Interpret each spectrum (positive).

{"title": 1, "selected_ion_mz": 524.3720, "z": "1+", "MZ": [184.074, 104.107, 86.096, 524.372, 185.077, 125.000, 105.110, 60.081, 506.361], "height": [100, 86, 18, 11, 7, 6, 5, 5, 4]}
[M+H]+ of LPC 18:0, C26H54NO7P (rule-based lipid annotation). Elutes at 266 s.
Peak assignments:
- 524.372 precursor
- 184.074 C5H15NO4P+
- 125.000 C2H6O4P+
- 104.107 C5H14NO+
- 86.096 C5H12N+
- 60.081 C3H10N+

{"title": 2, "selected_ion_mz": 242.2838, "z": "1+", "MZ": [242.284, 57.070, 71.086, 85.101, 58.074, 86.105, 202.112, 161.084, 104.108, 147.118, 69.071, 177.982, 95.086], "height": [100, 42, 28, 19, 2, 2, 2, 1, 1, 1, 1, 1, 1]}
The ion is C16H36N+. Likely class: Organonitrogen compounds. Elutes at 268 s.
Peak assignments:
- 242.284 precursor
- 85.101 C6H13+
- 71.086 C5H11+
- 57.070 C4H9+

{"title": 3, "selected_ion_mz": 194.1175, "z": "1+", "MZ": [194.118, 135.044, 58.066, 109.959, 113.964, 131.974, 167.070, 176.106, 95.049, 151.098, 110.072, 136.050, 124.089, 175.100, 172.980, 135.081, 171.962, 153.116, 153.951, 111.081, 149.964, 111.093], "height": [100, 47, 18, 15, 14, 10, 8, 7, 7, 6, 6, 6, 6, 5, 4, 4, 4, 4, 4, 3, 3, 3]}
The ion is C11H16NO2+. Elutes at 268 s.
Ranked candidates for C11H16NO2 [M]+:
- (4-carboxyphenyl)methyl-trimethylazanium, C[N+](C)(C)Cc1ccc(C(=O)O)cc1 (0.22)
- (3-carboxyphenyl)methyl-trimethylazanium, C[N+](C)(C)Cc1cccc(C(=O)O)c1 (0.06)
- not listed (0.72)
Peak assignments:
- 194.118 precursor
- 135.081 C9H11O+ (C2H5NO lost)
- 135.044 C8H7O2+ (C3H9N lost)
- 111.081 C7H11O+ (C4H5NO lost)
- 95.049 C6H7O+ (C5H9NO lost)
- 58.066 C3H8N+

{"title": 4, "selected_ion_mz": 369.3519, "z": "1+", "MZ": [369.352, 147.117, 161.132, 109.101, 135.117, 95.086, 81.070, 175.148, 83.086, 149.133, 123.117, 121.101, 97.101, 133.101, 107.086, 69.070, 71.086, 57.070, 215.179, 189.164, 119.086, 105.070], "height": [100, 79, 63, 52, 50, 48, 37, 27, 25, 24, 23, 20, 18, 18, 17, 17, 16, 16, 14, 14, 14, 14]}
The ion is C27H45+. Likely class: Steroids and steroid derivatives. Elutes at 269 s.
Peak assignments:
- 369.352 precursor
- 215.179 C16H23+
- 189.164 C14H21+
- 175.148 C13H19+
- 161.132 C12H17+
- 149.133 C11H17+
- 147.117 C11H15+
- 135.117 C10H15+
- 133.101 C10H13+
- 123.117 C9H15+
- 121.101 C9H13+
- 119.086 C9H11+
- 109.101 C8H13+
- 107.086 C8H11+
- 105.070 C8H9+
- 97.101 C7H13+
- 95.086 C7H11+
- 83.086 C6H11+
- 81.070 C6H9+
- 71.086 C5H11+
- 69.070 C5H9+
- 57.070 C4H9+

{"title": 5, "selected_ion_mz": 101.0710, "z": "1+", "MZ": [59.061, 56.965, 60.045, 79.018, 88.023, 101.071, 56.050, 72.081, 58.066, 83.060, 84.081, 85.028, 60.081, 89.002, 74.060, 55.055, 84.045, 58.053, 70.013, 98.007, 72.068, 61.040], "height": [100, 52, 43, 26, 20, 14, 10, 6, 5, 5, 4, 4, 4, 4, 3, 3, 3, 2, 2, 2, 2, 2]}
The ion is C4H9N2O+. Elutes at 272 s.
Peak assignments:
- 101.071 precursor
- 83.060 C4H7N2+ (H2O lost)
- 60.045 C2H6NO+ (C2H3N lost)
- 59.061 C2H7N2+ (C2H2O lost)
- 58.066 C3H8N+ (HNCO lost)
- 56.050 C3H6N+ (CH3NO lost)

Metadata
Sample origin: Mus musculus
Acquired on: Q-Exactive
Preparation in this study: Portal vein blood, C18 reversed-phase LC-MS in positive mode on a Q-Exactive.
Latitude and longitude as deposited: 32.84 N, 117.26 W
Method: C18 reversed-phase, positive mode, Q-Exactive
Material: portal vein blood
Time: 8 weeks
Genotype: LDLR knockout
Medium: high-fat diet
Treatment: air (control)
Study: Mouse Blood Metabolites
Keywords: Mouse, Blood
